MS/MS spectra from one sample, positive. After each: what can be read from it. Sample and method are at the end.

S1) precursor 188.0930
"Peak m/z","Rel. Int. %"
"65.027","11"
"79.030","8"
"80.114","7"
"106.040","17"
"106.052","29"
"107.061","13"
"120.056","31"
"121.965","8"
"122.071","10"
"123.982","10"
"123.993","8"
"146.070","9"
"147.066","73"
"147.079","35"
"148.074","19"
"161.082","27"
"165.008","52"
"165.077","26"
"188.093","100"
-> Main product ions: 161.082 C8H9N4+, 147.066 C7H7N4+, 120.056 C6H6N3+. Ion formula C9H10N5+; adduct and structure open. Confidence 0.98. Retention time: 7.6 min.

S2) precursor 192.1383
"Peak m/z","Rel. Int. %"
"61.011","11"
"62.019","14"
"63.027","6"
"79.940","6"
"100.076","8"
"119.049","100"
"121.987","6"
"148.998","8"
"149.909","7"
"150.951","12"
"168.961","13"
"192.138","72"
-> Ion formula C12H18NO+; adduct and structure open. Likely class: Benzene and substituted derivatives. Confidence 1.00. Retention time: 2.9 min.

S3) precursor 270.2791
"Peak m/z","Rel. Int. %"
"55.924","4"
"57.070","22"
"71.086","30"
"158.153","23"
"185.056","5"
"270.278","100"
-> C17H36NO+; most likely C17H35NO as [M+H]+. No structure assigned. Confidence 0.97. Retention time: 5.9 min.
Chance of each structure for C17H35NO [M+H]+: 0.28 N,N-bis(2-ethylhexyl)formamide, CCCCC(CC)CN(C=O)CC(CC)CCCC; 0.06 N,N-dioctylformamide, CCCCCCCCN(C=O)CCCCCCCC; 0.04 N-octylnonanamide, CCCCCCCCNC(=O)CCCCCCCC; 0.62 other

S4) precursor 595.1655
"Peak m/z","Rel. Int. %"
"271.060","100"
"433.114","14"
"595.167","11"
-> Fragment formulas: 433.114 C21H21O10+, 271.060 C15H11O5+. Ion formula C27H31O15+; adduct and structure open. Confidence 0.97. Retention time: 0.8 min.

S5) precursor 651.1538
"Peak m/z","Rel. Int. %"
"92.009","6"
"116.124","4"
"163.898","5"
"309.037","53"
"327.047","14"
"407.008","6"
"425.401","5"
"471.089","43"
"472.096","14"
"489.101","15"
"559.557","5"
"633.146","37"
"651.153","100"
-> Assigned ions: 633.146 C27H30NaO16+, 471.089 C21H20NaO11+, 327.047 C15H12NaO7+, 309.037 C15H10NaO6+. C27H32NaO17+; most likely C27H32O17 as [M+Na]+. No structure assigned. Confidence 0.96. Retention time: 0.7 min.

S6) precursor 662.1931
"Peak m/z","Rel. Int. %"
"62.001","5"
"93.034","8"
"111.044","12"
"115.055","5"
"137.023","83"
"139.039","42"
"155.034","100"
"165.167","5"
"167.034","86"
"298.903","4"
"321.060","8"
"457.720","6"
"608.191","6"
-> C27H36NO18+; most likely C27H32O18 as [M+NH4]+. No structure assigned. Confidence 0.93. Retention time: 1.0 min.

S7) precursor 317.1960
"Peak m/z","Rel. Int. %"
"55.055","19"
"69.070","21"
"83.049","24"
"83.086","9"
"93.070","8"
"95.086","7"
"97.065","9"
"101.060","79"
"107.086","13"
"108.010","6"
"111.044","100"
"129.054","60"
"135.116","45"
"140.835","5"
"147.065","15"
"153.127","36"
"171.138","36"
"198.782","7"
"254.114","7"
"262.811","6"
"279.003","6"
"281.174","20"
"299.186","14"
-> C16H29O6+; most likely C16H28O6 as [M+H]+. No structure assigned. Confidence 0.96. Retention time: 3.2 min.

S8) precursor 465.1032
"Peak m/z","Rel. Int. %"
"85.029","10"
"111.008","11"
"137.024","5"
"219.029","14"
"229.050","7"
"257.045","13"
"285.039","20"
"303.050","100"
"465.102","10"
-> Tentative: Hyperoside (C21H20O12, [M+H]+), O=c1c(OC2OC(CO)C(O)C(O)C2O)c(-c2ccc(O)c(O)c2)oc2cc(O)cc(O)c12, or a close isomer. Could also be Quercimeritrin (O=c1c(O)c(-c2ccc(O)c(O)c2)oc2cc(OC3OC(CO)C(O)C(O)C3O)cc(O)c12). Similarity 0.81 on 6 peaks. Retention time: 0.7 min.

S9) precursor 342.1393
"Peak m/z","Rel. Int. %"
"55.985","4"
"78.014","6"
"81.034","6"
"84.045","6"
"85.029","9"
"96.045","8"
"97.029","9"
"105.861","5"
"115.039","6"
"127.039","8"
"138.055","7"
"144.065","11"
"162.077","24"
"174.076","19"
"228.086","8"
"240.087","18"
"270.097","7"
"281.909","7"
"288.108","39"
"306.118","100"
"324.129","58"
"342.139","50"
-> Fragment formulas: 324.129 C12H22NO9+, 306.118 C12H20NO8+, 288.108 C12H18NO7+, 162.077 C6H12NO4+. C12H24NO10+; most likely C12H23NO10 as [M+H]+. No structure assigned. Confidence 0.96. Retention time: 0.3 min.

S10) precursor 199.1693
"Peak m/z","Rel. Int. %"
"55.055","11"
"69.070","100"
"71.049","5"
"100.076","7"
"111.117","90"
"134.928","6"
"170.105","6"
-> Ion formula C12H23O2+; adduct and structure open. Confidence 1.00. Retention time: 5.2 min.
Chance of each structure for C12H24O3 [M+H-H2O]+: 0.16 CC(C)C(=O)OCC(C)(C)C(O)C(C)C; 0.84 other

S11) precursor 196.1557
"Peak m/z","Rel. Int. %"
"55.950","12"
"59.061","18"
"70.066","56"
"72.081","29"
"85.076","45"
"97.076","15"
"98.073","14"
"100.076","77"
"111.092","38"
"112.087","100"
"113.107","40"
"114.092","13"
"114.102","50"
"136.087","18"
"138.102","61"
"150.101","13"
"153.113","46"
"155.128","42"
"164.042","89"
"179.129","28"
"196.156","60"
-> Ion formula C9H18N5+; adduct and structure open. Confidence 0.99. Retention time: 7.1 min.

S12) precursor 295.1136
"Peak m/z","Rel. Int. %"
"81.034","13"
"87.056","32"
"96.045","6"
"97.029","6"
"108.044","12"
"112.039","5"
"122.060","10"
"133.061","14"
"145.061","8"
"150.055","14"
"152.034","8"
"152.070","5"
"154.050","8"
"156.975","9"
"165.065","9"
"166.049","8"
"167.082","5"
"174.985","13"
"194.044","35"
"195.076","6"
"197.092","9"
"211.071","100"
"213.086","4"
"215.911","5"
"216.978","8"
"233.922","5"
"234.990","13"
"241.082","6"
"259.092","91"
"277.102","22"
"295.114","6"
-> C10H19N2O8+; most likely C10H18N2O8 as [M+H]+. No structure assigned. Confidence 0.97. Retention time: 0.3 min.
Chance of each structure for C10H18N2O8 [M+H]+: 0.31 Fructose-asparagine, NC(=O)CC(NCC(=O)C(O)C(O)C(O)CO)C(=O)O; 0.04 NC(=O)CC(NCC1(O)OCC(O)C(O)C1O)C(=O)O; 0.04 NC(=O)CC(NC(C=O)C(O)C(O)C(O)CO)C(=O)O (in silico); 0.61 other

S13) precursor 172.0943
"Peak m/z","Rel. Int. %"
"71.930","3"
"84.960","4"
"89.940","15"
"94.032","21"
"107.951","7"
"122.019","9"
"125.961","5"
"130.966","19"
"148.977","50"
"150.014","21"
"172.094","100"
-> Unknown. Retention time: 3.2 min.

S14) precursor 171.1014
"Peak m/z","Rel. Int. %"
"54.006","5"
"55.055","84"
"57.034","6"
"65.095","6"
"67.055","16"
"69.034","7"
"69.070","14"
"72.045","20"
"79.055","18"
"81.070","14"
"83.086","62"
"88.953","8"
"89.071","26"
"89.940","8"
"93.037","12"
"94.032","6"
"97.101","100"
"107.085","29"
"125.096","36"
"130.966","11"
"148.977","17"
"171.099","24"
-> Peaks explained: 97.101 C7H13+, 83.086 C6H11+, 55.055 C4H7+. Ion formula C9H15O3+; adduct and structure open. Confidence 1.00. Retention time: 1.8 min.

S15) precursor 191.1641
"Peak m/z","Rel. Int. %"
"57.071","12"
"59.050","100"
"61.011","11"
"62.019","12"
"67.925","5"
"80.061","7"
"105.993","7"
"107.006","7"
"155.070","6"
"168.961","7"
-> C10H23O3+; most likely C10H22O3 as [M+H]+. No structure assigned. Confidence 0.90. Retention time: 2.6 min.
Chance of each structure for C10H22O3 [M+H]+: 0.14 3-(3-butoxypropoxy)propan-1-ol, CCCCOCCCOCCCO (in silico); 0.86 other

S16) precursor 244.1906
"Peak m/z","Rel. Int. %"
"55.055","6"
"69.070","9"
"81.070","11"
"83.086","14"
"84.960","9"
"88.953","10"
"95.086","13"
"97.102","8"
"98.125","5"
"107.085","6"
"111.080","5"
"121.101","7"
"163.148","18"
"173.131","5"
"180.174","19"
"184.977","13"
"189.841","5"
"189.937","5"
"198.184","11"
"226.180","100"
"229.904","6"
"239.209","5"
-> Assigned ions: 226.180 C13H24NO2+, 198.184 C12H24NO+, 180.174 C12H22N+, 163.148 C12H19+, 95.086 C7H11+, 83.086 C6H11+. C13H26NO3+; most likely C13H25NO3 as [M+H]+. No structure assigned. Confidence 0.94. Retention time: 2.7 min.
Chance of each structure for C13H25NO3 [M+H]+: 0.21 13-amino-13-oxotridecanoic acid, NC(=O)CCCCCCCCCCCC(=O)O (in silico); 0.79 other

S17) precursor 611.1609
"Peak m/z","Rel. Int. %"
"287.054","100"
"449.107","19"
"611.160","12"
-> Ion formula C27H31O16+; adduct and structure open. Likely class: Flavonoids. Confidence 1.00. Retention time: 0.5 min.

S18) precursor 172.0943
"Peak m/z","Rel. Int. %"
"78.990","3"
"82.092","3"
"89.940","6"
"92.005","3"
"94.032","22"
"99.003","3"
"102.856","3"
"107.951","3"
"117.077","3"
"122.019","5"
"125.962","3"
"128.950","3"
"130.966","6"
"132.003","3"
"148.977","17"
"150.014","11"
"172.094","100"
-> Unassigned. Retention time: 4.4 min.

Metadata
Mass spectrometer: LTQ Orbitrap
Study design: A set of pure natural compounds isolated from various plant species by a company, run as standards for MS/MS spectral library building. No experimental comparison is designed.
Preparation in this study: Pure compounds analysed by LC-MS/MS on an LTQ Orbitrap in positive ion mode.
Sample metadata: material: pure plant-isolated natural compound; method: LTQ Orbitrap, positive mode; run type: standard
Study: MSMS-Chooser-[PF078-Stds-01]
